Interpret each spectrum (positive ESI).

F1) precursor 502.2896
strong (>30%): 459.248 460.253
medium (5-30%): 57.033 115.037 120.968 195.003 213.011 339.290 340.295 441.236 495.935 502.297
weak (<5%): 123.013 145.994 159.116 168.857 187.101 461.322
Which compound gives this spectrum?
Ion C23H46NNaO7P+, likely [M+Na]+ of C23H46NO7P; structure open. Class: Glycerophospholipids. Retention 1023 s.
Assigned peaks: m/z 57.033 C3H5O+; m/z 115.037 C3H8NaO3+; m/z 120.968 C2H2O4P+; m/z 159.116 C12H15+; m/z 195.003 C3H9NaO6P+; m/z 339.290 C21H39O3+ loss of C2H7NNaO4P; m/z 441.236 C21H39NaO6P+ loss of C2H7NO; m/z 459.248 C21H41NaO7P+ loss of C2H5N

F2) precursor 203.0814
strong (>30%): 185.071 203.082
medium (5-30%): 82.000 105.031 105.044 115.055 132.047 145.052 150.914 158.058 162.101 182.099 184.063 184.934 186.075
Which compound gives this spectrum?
Ion C11H11N2O2+, likely [M+H]+ of C11H10N2O2; structure open. Retention 1025 s.
Structure candidates for C11H10N2O2 [M+H]+, most likely first: Vasicinone, O=c1c2ccccc2nc2n1CCC2O, p=0.43; none of these, p=0.57
Assigned peaks: m/z 105.044 C6H5N2+ loss of C5H6O2; m/z 145.052 C9H7NO+•; m/z 184.063 C11H8N2O+•; m/z 185.071 C11H9N2O+ loss of H2O; m/z 203.082 C11H11N2O2+ precursor

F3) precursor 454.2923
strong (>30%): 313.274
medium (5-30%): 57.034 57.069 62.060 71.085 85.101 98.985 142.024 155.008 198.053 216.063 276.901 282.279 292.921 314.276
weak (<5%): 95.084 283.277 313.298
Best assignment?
[M+H]+ of LPE 16:0, C21H44NO7P (rule-based lipid annotation). Retention 1001 s.
Assigned peaks: m/z 57.034 C3H5O+; m/z 62.060 C2H8NO+; m/z 71.085 C5H11+; m/z 85.101 C6H13+; m/z 98.985 H4O4P+; m/z 198.053 C5H13NO5P+; m/z 216.063 C5H15NO6P+; m/z 282.279 C18H36NO+ loss of C3H9O6P; m/z 313.274 C19H37O3+ loss of C2H8NO4P

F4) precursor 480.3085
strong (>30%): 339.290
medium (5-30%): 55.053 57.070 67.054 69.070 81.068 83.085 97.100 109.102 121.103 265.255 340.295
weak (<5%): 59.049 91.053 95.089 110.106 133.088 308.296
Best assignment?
Fragments are those of a lysophosphatidylethanolamine. Mass fits LPE 18:1, C23H46NO7P, as [M+H]+. The chain is known only by its carbons and double bonds. Retention 1002 s.
Assigned peaks: m/z 55.053 C4H7+; m/z 57.070 C4H9+; m/z 59.049 C3H7O+; m/z 67.054 C5H7+; m/z 69.070 C5H9+; m/z 83.085 C6H11+; m/z 308.296 C20H38NO+ loss of C3H9O6P; m/z 339.290 C21H39O3+ loss of C2H8NO4P

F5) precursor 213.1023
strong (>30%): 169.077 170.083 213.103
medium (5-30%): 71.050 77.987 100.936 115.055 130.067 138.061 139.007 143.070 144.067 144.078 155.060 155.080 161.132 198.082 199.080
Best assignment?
Ion C13H13N2O+, likely [M+H]+ of C13H12N2O; structure open. Retention 1035 s.
Structure candidates for C13H12N2O [M+H]+, most likely first: Harmine, COc1ccc2c(c1)[nH]c1c(C)nccc12, p=0.43; 6-Methoxyharman, COc1ccc2[nH]c3c(C)nccc3c2c1, p=0.08; 7-methoxy-1-methyl-2H-pyrido[3,4-b]indole, COc1ccc2c3cc[nH]c(C)c-3nc2c1, p=0.05; none of these, p=0.44
Assigned peaks: m/z 71.050 C4H7O+ loss of C9H6N2; m/z 115.055 C9H7+ loss of C4H6N2O; m/z 155.060 C10H7N2+ loss of C3H6O; m/z 169.077 C11H9N2+ loss of C2H4O; m/z 170.083 C11H10N2+•; m/z 213.103 C13H13N2O+ precursor

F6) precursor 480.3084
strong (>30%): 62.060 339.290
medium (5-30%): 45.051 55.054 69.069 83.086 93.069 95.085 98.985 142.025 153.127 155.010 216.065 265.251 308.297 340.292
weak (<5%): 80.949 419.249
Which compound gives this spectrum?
[M+H]+ of LPE 18:1, C23H46NO7P (rule-based lipid annotation). Retention 1022 s.
Assigned peaks: m/z 55.054 C4H7+; m/z 62.060 C2H8NO+; m/z 69.069 C5H9+; m/z 83.086 C6H11+; m/z 93.069 C7H9+; m/z 95.085 C7H11+; m/z 142.025 C6H6O4+•; m/z 153.127 C10H17O+; m/z 155.010 C3H8O5P+; m/z 339.290 C21H39O3+ loss of C2H8NO4P

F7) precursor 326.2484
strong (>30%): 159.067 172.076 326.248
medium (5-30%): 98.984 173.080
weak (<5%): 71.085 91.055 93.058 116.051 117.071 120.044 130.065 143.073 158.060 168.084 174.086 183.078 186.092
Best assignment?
Ion C22H32NO+, likely [M+H]+ of C22H31NO; structure open. Class: Quinolines and derivatives. Retention 1028 s.
Structure candidates for C22H31NO [M+H]+, most likely first: 2-[(E)-tridec-4-enyl]-1H-quinolin-4-one, CCCCCCCCC=CCCCc1cc(=O)c2ccccc2[nH]1, p=0.30; none of these, p=0.70
Assigned peaks: m/z 120.044 C7H6NO+; m/z 158.060 C10H8NO+ loss of C12H24; m/z 159.067 C10H9NO+•; m/z 172.076 C11H10NO+ loss of C11H22; m/z 326.248 C22H32NO+ precursor

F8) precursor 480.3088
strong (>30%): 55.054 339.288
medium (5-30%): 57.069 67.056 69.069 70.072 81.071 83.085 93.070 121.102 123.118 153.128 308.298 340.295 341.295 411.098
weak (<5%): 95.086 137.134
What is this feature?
Fragments are those of a lysophosphatidylethanolamine. Mass fits LPE 18:1, C23H46NO7P, as [M+H]+. Retention 1001 s.
Assigned peaks: m/z 55.054 C4H7+; m/z 69.069 C5H9+; m/z 83.085 C6H11+; m/z 93.070 C7H9+; m/z 95.086 C7H11+; m/z 121.102 C9H13+; m/z 123.118 C9H15+; m/z 153.128 C10H17O+; m/z 339.288 C21H39O3+ loss of C2H8NO4P

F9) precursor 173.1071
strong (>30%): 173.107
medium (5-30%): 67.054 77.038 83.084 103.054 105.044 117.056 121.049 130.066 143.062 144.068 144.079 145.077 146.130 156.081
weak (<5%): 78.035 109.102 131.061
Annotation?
Composition C11H13N2+; not identified further. Retention 1022 s.
Assigned peaks: m/z 67.054 C5H7+ loss of C6H6N2; m/z 77.038 C6H5+ loss of C5H8N2; m/z 78.035 C5H4N+ loss of C6H9N; m/z 103.054 C8H7+ loss of C3H6N2; m/z 105.044 C6H5N2+ loss of C5H8; m/z 130.066 C9H8N+ loss of C2H5N; m/z 131.061 C8H7N2+ loss of C3H6; m/z 144.068 C9H8N2+•; m/z 145.077 C9H9N2+ loss of C2H4; m/z 156.081 C11H10N+ loss of NH3; m/z 173.107 C11H13N2+ precursor

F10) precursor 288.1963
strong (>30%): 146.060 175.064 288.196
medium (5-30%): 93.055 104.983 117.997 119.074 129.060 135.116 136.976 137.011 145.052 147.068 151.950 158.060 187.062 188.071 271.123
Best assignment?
Composition C18H26NO2+; not identified further. Retention 1010 s.
Assigned peaks: m/z 119.074 C8H9N+•; m/z 145.052 C9H7NO+•; m/z 146.060 C9H8NO+ loss of C9H18O; m/z 147.068 C9H9NO+•; m/z 158.060 C10H8NO+ loss of C8H18O; m/z 175.064 C10H9NO2+•; m/z 188.071 C11H10NO2+ loss of C7H16; m/z 288.196 C18H26NO2+ precursor

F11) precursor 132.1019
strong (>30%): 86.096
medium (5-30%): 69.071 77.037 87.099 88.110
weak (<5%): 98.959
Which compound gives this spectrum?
Ion C6H14NO2+, likely [M+H]+ of C6H13NO2; structure open. Class: Carboxylic acids and derivatives. Retention 1005 s.
Structure candidates for C6H13NO2 [M+H]+, most likely first: Leucine, CC(C)CC(N)C(=O)O, p=0.30; Isoleucine, CCC(C)C(N)C(=O)O, p=0.05; none of these, p=0.65
Assigned peaks: m/z 69.071 C5H9+ loss of CH5NO2; m/z 86.096 C5H12N+ loss of CH2O2

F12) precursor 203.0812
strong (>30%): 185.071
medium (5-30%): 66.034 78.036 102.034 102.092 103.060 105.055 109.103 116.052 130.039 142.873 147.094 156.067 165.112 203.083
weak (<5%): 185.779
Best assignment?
Ion C11H11N2O2+, likely [M+H]+ of C11H10N2O2; structure open. Retention 1008 s.
Structure candidates for C11H10N2O2 [M+H]+, most likely first: Vasicinone, O=c1c2ccccc2nc2n1CCC2O, p=0.43; none of these, p=0.57
Assigned peaks: m/z 66.034 C4H4N+ loss of C7H7NO2; m/z 102.034 C7H4N+ loss of C4H7NO2; m/z 156.067 C10H8N2+•; m/z 185.071 C11H9N2O+ loss of H2O; m/z 203.083 C11H11N2O2+ precursor

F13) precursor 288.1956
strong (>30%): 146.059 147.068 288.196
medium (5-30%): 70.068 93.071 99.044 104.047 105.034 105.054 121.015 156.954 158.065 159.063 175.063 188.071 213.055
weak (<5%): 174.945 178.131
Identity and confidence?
Composition C18H26NO2+; not identified further. Retention 1053 s.
Assigned peaks: m/z 99.044 C5H7O2+ loss of C13H19N; m/z 105.034 C7H5O+ loss of C11H21NO; m/z 146.059 C9H8NO+ loss of C9H18O; m/z 147.068 C9H9NO+•; m/z 175.063 C10H9NO2+•; m/z 188.071 C11H10NO2+ loss of C7H16; m/z 288.196 C18H26NO2+ precursor

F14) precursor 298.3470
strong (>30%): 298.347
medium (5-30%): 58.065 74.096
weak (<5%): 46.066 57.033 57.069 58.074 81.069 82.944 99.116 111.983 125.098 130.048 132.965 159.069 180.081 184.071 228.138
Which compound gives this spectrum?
Composition C20H44N+; not identified further. Class: Organonitrogen compounds. Retention 1035 s.
Assigned peaks: m/z 46.066 C2H8N+; m/z 58.065 C3H8N+; m/z 74.096 C4H12N+; m/z 99.116 C7H15+ loss of C13H29N; m/z 298.347 C20H44N+ precursor

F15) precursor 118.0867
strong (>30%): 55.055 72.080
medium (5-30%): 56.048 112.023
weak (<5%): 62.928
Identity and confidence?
Composition C5H12NO2+; not identified further. Class: Carboxylic acids and derivatives. Retention 1046 s.
Assigned peaks: m/z 55.055 C4H7+ loss of CH5NO2; m/z 72.080 C4H10N+ loss of CH2O2

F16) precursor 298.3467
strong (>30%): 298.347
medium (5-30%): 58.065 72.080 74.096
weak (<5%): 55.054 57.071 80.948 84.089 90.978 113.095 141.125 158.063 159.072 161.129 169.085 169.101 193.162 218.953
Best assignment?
Composition C20H44N+; not identified further. Class: Organonitrogen compounds. Retention 1049 s.
Assigned peaks: m/z 55.054 C4H7+; m/z 58.065 C3H8N+; m/z 72.080 C4H10N+; m/z 74.096 C4H12N+; m/z 298.347 C20H44N+ precursor

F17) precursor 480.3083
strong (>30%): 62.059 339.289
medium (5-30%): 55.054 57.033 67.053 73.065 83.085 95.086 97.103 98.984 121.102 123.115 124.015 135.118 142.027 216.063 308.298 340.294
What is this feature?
LPE 18:1, C23H46NO7P, [M+H]+; lysophosphatidylethanolamine by its class-specific fragments. The chain is known only by its carbons and double bonds. Retention 1022 s.
Assigned peaks: m/z 55.054 C4H7+; m/z 57.033 C3H5O+; m/z 62.059 C2H8NO+; m/z 67.053 C5H7+; m/z 73.065 C4H9O+; m/z 83.085 C6H11+; m/z 95.086 C7H11+; m/z 98.984 H4O4P+; m/z 121.102 C9H13+; m/z 124.015 C2H7NO3P+; m/z 135.118 C10H15+; m/z 142.027 C2H9NO4P+; m/z 216.063 C5H15NO6P+; m/z 339.289 C21H39O3+ loss of C2H8NO4P

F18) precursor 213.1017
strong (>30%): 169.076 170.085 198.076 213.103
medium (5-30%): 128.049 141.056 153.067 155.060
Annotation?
C13H12N2O, seen as [M+H]+. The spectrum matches Harmine, c1cnc(C)c2[nH]c3cc(OC)ccc3c12 (MSI level 2). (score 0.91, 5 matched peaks). Retention 1022 s.
Assigned peaks: m/z 128.049 C9H6N+ loss of C4H7NO; m/z 155.060 C10H7N2+ loss of C3H6O; m/z 169.076 C11H9N2+ loss of C2H4O; m/z 213.103 C13H13N2O+ precursor

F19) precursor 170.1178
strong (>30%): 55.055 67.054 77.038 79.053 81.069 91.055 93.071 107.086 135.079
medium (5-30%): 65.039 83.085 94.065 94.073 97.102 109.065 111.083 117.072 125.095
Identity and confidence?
Composition C9H16NO2+; not identified further. Retention 1055 s.
Assigned peaks: m/z 55.055 C4H7+ loss of C5H9NO2; m/z 65.039 C5H5+ loss of C4H11NO2; m/z 67.054 C5H7+ loss of C4H9NO2; m/z 77.038 C6H5+ loss of C3H11NO2; m/z 79.053 C6H7+ loss of C3H9NO2; m/z 83.085 C6H11+ loss of C3H5NO2; m/z 93.071 C7H9+ loss of C2H7NO2; m/z 94.065 C6H8N+ loss of C3H8O2; m/z 97.102 C7H13+ loss of C2H3NO2; m/z 107.086 C8H11+ loss of CH5NO2; m/z 109.065 C7H9O+ loss of C2H7NO

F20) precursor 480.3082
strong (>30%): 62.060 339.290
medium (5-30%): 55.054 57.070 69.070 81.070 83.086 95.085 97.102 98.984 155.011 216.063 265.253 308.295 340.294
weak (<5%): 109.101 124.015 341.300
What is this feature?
Lipid: LPE 18:1 (C23H46NO7P, [M+H]+). Retention 1025 s.
Assigned peaks: m/z 55.054 C4H7+; m/z 57.070 C4H9+; m/z 62.060 C2H8NO+; m/z 69.070 C5H9+; m/z 81.070 C6H9+; m/z 83.086 C6H11+; m/z 95.085 C7H11+; m/z 97.102 C7H13+; m/z 98.984 H4O4P+; m/z 109.101 C8H13+; m/z 155.011 C3H8O5P+; m/z 216.063 C5H15NO6P+; m/z 265.253 C18H33O+; m/z 308.295 C20H38NO+ loss of C3H9O6P; m/z 339.290 C21H39O3+ loss of C2H8NO4P

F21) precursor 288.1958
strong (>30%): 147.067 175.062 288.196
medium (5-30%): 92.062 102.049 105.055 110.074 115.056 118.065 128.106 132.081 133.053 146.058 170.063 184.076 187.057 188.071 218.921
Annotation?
Composition C18H26NO2+; not identified further. Class: Quinolines and derivatives. Retention 1036 s.
Assigned peaks: m/z 92.062 C7H8+•; m/z 118.065 C8H8N+ loss of C10H18O2; m/z 132.081 C9H10N+ loss of C9H16O2; m/z 147.067 C9H9NO+•; m/z 175.062 C10H9NO2+•; m/z 188.071 C11H10NO2+ loss of C7H16; m/z 288.196 C18H26NO2+ precursor

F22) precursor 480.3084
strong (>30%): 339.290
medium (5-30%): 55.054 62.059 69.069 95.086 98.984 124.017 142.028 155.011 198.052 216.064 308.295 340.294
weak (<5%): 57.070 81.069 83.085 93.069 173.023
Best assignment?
Lipid: LPE 18:1 (C23H46NO7P, [M+H]+). Retention 1024 s.
Assigned peaks: m/z 55.054 C4H7+; m/z 57.070 C4H9+; m/z 62.059 C2H8NO+; m/z 81.069 C6H9+; m/z 93.069 C7H9+; m/z 95.086 C7H11+; m/z 98.984 H4O4P+; m/z 124.017 C2H7NO3P+; m/z 155.011 C3H8O5P+; m/z 198.052 C5H13NO5P+; m/z 216.064 C5H15NO6P+; m/z 308.295 C20H38NO+ loss of C3H9O6P; m/z 339.290 C21H39O3+ loss of C2H8NO4P

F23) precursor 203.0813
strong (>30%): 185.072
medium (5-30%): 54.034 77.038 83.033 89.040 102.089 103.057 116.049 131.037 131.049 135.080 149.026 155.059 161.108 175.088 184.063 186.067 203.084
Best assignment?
Ion C11H11N2O2+, likely [M+H]+ of C11H10N2O2; structure open. Retention 1051 s.
Structure candidates for C11H10N2O2 [M+H]+, most likely first: Vasicinone, O=c1c2ccccc2nc2n1CCC2O, p=0.43; none of these, p=0.57
Assigned peaks: m/z 54.034 C3H4N+ loss of C8H7NO2; m/z 77.038 C6H5+ loss of C5H6N2O2; m/z 116.049 C8H6N+ loss of C3H5NO2; m/z 131.037 C8H5NO+•; m/z 131.049 C9H7O+ loss of C2H4N2O; m/z 135.080 C9H11O+ loss of C2N2O; m/z 185.072 C11H9N2O+ loss of H2O

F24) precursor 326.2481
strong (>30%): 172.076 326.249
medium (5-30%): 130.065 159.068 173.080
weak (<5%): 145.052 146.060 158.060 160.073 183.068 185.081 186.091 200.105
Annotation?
Ion C22H32NO+, likely [M+H]+ of C22H31NO; structure open. Class: Quinolines and derivatives. Retention 1031 s.
Structure candidates for C22H31NO [M+H]+, most likely first: 2-[(E)-tridec-4-enyl]-1H-quinolin-4-one, CCCCCCCCC=CCCCc1cc(=O)c2ccccc2[nH]1, p=0.30; none of these, p=0.70
Assigned peaks: m/z 130.065 C9H8N+ loss of C13H24O; m/z 159.068 C10H9NO+•; m/z 172.076 C11H10NO+ loss of C11H22; m/z 186.091 C12H12NO+ loss of C10H20; m/z 326.249 C22H32NO+ precursor

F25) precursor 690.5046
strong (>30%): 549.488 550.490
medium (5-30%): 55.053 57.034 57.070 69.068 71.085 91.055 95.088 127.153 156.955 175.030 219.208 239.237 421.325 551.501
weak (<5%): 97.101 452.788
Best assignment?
Lipid: PE 32:1 (C37H72NO8P, [M+H]+). Retention 1035 s.
Assigned peaks: m/z 57.034 C3H5O+; m/z 57.070 C4H9+; m/z 71.085 C5H11+; m/z 91.055 C7H7+; m/z 97.101 C7H13+; m/z 239.237 C16H31O+; m/z 549.488 C35H65O4+ loss of C2H8NO4P

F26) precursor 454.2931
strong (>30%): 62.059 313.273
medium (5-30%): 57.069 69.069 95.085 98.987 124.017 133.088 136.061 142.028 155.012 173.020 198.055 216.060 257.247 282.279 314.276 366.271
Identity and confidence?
Fragments are those of a lysophosphatidylethanolamine. Mass fits LPE 16:0, C21H44NO7P, as [M+H]+. Retention 1000 s.
Assigned peaks: m/z 57.069 C4H9+; m/z 95.085 C7H11+; m/z 124.017 C2H7NO3P+; m/z 136.061 C4H10NO4+; m/z 173.020 C3H10O6P+; m/z 257.247 C16H33O2+ loss of C5H12NO5P; m/z 282.279 C18H36NO+ loss of C3H9O6P; m/z 313.273 C19H37O3+ loss of C2H8NO4P

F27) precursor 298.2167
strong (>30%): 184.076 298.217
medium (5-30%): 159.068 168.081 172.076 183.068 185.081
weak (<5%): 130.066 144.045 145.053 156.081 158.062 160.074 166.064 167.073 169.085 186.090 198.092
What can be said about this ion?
C20H28NO+ fits the precursor and fragments; [M+H]+ of C20H27NO. Structure not assigned. Retention 1002 s.
Assigned peaks: m/z 130.066 C9H8N+ loss of C11H20O; m/z 159.068 C10H9NO+•; m/z 168.081 C12H10N+ loss of C8H18O; m/z 172.076 C11H10NO+ loss of C9H18; m/z 184.076 C12H10NO+ loss of C8H18; m/z 198.092 C13H12NO+ loss of C7H16; m/z 298.217 C20H28NO+ precursor

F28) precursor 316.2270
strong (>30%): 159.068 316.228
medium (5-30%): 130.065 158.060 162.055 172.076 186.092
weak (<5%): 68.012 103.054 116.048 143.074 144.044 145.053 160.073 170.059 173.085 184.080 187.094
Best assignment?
Ion C20H30NO2+, likely [M+H]+ of C20H29NO2; structure open. Retention 1001 s.
Structure candidates for C20H29NO2 [M+H]+, most likely first: 1-hydroxy-2-undecylquinolin-4-one, CCCCCCCCCCCc1cc(=O)c2ccccc2n1O, p=0.46; none of these, p=0.54
Assigned peaks: m/z 103.054 C8H7+; m/z 130.065 C9H8N+ loss of C11H22O2; m/z 144.044 C9H6NO+ loss of C11H24O; m/z 158.060 C10H8NO+ loss of C10H22O; m/z 159.068 C10H9NO+•; m/z 162.055 C9H8NO2+ loss of C11H22; m/z 172.076 C11H10NO+ loss of C9H20O; m/z 186.092 C12H12NO+ loss of C8H18O; m/z 316.228 C20H30NO2+ precursor

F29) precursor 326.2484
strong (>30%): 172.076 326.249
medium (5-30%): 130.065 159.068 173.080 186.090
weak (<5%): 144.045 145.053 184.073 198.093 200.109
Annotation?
Ion C22H32NO+, likely [M+H]+ of C22H31NO; structure open. Retention 1030 s.
Structure candidates for C22H31NO [M+H]+, most likely first: 2-[(E)-tridec-4-enyl]-1H-quinolin-4-one, CCCCCCCCC=CCCCc1cc(=O)c2ccccc2[nH]1, p=0.30; none of these, p=0.70
Assigned peaks: m/z 130.065 C9H8N+ loss of C13H24O; m/z 159.068 C10H9NO+•; m/z 172.076 C11H10NO+ loss of C11H22; m/z 186.090 C12H12NO+ loss of C10H20; m/z 326.249 C22H32NO+ precursor

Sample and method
Organism or sample type: Pseudomonas aeruginosa
Acquired on: timsTOF Pro
Study design: Clinical Pseudomonas aeruginosa isolates were grown in LB medium under standard conditions and their cell-pellet metabolomes profiled by untargeted LC-MS. Strains were grouped by virulence (Galleria mellonella model) and biofilm phenotype to find metabolites that distinguish virulent from avirulent strains.
Medium: LB medium
Time: grown to OD600 about 2
Material: bacterial cell pellet
Method: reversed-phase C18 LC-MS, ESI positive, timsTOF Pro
Extract: methanol
Strain: isolate ESP067
Dataset: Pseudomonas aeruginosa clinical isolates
Keywords: Pseudomonas aeruginosa
